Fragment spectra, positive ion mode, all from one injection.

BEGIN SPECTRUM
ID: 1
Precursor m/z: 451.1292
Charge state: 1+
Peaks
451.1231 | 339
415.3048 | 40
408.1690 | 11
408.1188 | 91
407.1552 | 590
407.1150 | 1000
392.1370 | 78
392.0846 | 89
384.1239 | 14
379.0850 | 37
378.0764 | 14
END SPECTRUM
No annotation. Eluted at 4.0 min.

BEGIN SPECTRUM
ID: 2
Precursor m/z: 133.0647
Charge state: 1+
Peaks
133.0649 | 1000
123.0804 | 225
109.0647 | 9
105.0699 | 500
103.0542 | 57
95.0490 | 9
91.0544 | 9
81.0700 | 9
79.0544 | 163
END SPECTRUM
The ion is C9H9O+. Class: Benzene and substituted derivatives. Eluted at 5.1 min.
Peaks:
  79.0544 C6H7+ (loss of C3H2O)
  103.0542 C8H7+ (loss of CH2O)
  105.0699 C8H9+ (loss of CO)
  133.0649 C9H9O+ (precursor)

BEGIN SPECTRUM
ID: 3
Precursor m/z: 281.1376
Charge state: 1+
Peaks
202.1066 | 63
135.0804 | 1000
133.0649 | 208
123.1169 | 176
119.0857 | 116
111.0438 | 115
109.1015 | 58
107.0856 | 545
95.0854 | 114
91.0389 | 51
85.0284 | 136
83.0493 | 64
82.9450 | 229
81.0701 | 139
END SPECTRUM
The ion is C15H21O5+. Eluted at 4.3 min.
Peaks:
  81.0701 C6H9+
  83.0493 C5H7O+
  85.0284 C4H5O2+
  91.0389 C3H7O3+
  95.0854 C7H11+
  107.0856 C8H11+
  109.1015 C8H13+
  111.0438 C6H7O2+
  119.0857 C9H11+
  123.1169 C9H15+
  133.0649 C9H9O+
  135.0804 C9H11O+

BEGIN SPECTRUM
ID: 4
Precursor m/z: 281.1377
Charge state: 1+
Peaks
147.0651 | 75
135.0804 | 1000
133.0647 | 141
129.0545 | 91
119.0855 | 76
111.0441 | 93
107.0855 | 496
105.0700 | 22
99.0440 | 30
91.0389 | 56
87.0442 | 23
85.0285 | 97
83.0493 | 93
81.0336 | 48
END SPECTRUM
The ion is C15H21O5+. Eluted at 4.5 min.
Peaks:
  81.0336 C5H5O+
  83.0493 C5H7O+
  85.0285 C4H5O2+
  91.0389 C3H7O3+
  107.0855 C8H11+
  111.0441 C6H7O2+
  119.0855 C9H11+
  129.0545 C6H9O3+
  133.0647 C9H9O+
  135.0804 C9H11O+
  147.0651 C6H11O4+

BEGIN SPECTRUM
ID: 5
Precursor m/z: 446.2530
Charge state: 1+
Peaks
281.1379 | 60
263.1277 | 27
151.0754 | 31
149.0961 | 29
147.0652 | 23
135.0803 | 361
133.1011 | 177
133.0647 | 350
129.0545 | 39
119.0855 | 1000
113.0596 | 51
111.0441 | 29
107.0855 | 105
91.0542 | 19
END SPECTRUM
Likely formula C25H32O6 ([M+NH4]+, ion C25H36NO6+). Eluted at 4.7 min.
Peaks:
  107.0855 C8H11+
  113.0596 C6H9O2+
  119.0855 C9H11+
  133.0647 C9H9O+
  133.1011 C10H13+
  135.0803 C9H11O+
  281.1379 C15H21O5+
Possible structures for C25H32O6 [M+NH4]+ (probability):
  Cc1ccc(C2OC3COC(c4ccc(C(C)C)cc4)OC3C(C(O)CO)O2)cc1C 19%
  Cc1ccc(C2OCC3OC(c4ccc(C(C)C)cc4)OC(C(O)CO)C3O2)cc1C 10%
  Cc1ccc(C2OC(C(O)CO)C3OC(c4ccc(C)c(C)c4)OC(C)C3O2)cc1C 5%
  other 66%

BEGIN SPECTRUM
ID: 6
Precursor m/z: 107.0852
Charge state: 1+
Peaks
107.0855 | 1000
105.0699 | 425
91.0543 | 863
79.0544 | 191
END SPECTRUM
The ion is C8H11+. Eluted at 4.6 min.
Peaks:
  79.0544 C6H7+ (loss of C2H4)
  91.0543 C7H7+ (loss of CH4)
  107.0855 C8H11+ (precursor)
Possible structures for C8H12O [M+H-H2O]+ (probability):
  2,5-dimethylcyclohexa-2,4-dien-1-ol, CC1=CC=C(C)C(O)C1 7%
  1,5-dimethylcyclohexa-2,4-dien-1-ol, CC1=CC=CC(C)(O)C1 6%
  1,4-dimethylcyclohexa-2,4-dien-1-ol, CC1=CCC(C)(O)C=C1 5%
  other 82%

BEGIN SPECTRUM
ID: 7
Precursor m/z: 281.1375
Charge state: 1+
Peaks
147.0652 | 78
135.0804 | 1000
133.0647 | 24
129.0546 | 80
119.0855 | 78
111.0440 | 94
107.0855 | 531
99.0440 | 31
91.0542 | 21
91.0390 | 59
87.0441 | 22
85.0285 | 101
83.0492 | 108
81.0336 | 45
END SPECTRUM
The ion is C15H21O5+. Eluted at 4.4 min.
Peaks:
  81.0336 C5H5O+
  83.0492 C5H7O+
  85.0285 C4H5O2+
  91.0390 C3H7O3+
  107.0855 C8H11+
  111.0440 C6H7O2+
  119.0855 C9H11+
  129.0546 C6H9O3+
  135.0804 C9H11O+
  147.0652 C6H11O4+
Possible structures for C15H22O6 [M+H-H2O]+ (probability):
  Cc1ccc(C2OC(CO)C(O)C(C(O)CO)O2)cc1C 9%
  Cc1ccc(C2OCC(O)C(C(O)C(O)CO)O2)c(C)c1 5%
  other 86%

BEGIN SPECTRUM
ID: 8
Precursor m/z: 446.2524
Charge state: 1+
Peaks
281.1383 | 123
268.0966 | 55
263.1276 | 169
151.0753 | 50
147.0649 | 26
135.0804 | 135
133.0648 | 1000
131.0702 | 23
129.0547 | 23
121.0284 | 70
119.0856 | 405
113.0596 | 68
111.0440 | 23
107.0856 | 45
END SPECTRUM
Likely formula C25H32O6 ([M+NH4]+, ion C25H36NO6+). Eluted at 4.9 min.
Peaks:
  107.0856 C8H11+
  113.0596 C6H9O2+
  119.0856 C9H11+
  121.0284 C7H5O2+
  133.0648 C9H9O+
  135.0804 C9H11O+
  151.0753 C9H11O2+
  263.1276 C15H19O4+
  281.1383 C15H21O5+
Possible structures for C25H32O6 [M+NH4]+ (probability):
  Cc1ccc(C2OC3COC(c4ccc(C(C)C)cc4)OC3C(C(O)CO)O2)cc1C 19%
  Cc1ccc(C2OCC3OC(c4ccc(C(C)C)cc4)OC(C(O)CO)C3O2)cc1C 10%
  Cc1ccc(C2OC(C(O)CO)C3OC(c4ccc(C)c(C)c4)OC(C)C3O2)cc1C 5%
  other 66%

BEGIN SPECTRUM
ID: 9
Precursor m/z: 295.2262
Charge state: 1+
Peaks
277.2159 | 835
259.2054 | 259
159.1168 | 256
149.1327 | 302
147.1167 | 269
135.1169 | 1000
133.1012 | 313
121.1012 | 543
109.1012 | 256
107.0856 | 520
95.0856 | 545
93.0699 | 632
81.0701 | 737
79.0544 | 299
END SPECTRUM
The ion is C18H31O3+. Eluted at 4.0 min.
Peaks:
  79.0544 C6H7+
  81.0701 C6H9+
  93.0699 C7H9+
  95.0856 C7H11+
  107.0856 C8H11+
  109.1012 C8H13+
  121.1012 C9H13+
  133.1012 C10H13+
  135.1169 C10H15+
  147.1167 C11H15+
  149.1327 C11H17+
  159.1168 C12H15+
  259.2054 C18H27O+ (loss of 2 H2O)
  277.2159 C18H29O2+ (loss of H2O)

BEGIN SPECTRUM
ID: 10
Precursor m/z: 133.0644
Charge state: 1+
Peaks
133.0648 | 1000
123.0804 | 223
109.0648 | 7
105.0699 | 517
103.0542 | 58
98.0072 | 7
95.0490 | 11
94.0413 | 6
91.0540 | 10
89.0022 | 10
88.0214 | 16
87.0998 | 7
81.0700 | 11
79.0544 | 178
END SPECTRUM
The ion is C9H9O+. Class: Benzene and substituted derivatives. Eluted at 4.6 min.
Peaks:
  79.0544 C6H7+ (loss of C3H2O)
  103.0542 C8H7+ (loss of CH2O)
  105.0699 C8H9+ (loss of CO)
  133.0648 C9H9O+ (precursor)

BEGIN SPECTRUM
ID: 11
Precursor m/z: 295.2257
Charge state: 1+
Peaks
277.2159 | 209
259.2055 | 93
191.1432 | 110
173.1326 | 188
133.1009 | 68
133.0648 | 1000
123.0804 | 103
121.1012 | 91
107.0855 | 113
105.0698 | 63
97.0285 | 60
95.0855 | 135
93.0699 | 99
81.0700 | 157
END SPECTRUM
The ion is C18H31O3+. Eluted at 4.3 min.
Peaks:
  81.0700 C6H9+
  93.0699 C7H9+
  95.0855 C7H11+
  97.0285 C5H5O2+
  105.0698 C8H9+
  107.0855 C8H11+
  121.1012 C9H13+
  123.0804 C8H11O+
  133.0648 C9H9O+
  133.1009 C10H13+
  191.1432 C13H19O+
  259.2055 C18H27O+ (loss of 2 H2O)
  277.2159 C18H29O2+ (loss of H2O)

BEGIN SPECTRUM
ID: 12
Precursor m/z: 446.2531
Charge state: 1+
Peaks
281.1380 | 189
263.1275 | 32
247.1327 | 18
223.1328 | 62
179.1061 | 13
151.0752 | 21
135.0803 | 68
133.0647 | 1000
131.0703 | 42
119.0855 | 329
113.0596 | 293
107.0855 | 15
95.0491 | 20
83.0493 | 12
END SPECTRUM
The ion is C25H36NO6+. Eluted at 5.0 min.
Peaks:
  113.0596 C6H9O2+
  119.0855 C9H11+
  131.0703 C6H11O3+
  133.0647 C9H9O+
  135.0803 C9H11O+
  223.1328 C13H19O3+
  281.1380 C15H21O5+

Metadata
Organism or sample type: Homo sapiens
Mass spectrometer: Q Exactive
Preparation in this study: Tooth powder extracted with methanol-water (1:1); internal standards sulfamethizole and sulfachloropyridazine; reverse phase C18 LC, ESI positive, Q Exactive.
Clinical group: no disease reported
Extract: methanol-water (1:1)
Material: tooth powder
Method: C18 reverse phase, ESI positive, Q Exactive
Data set: phase2 1000 teeth
Accession: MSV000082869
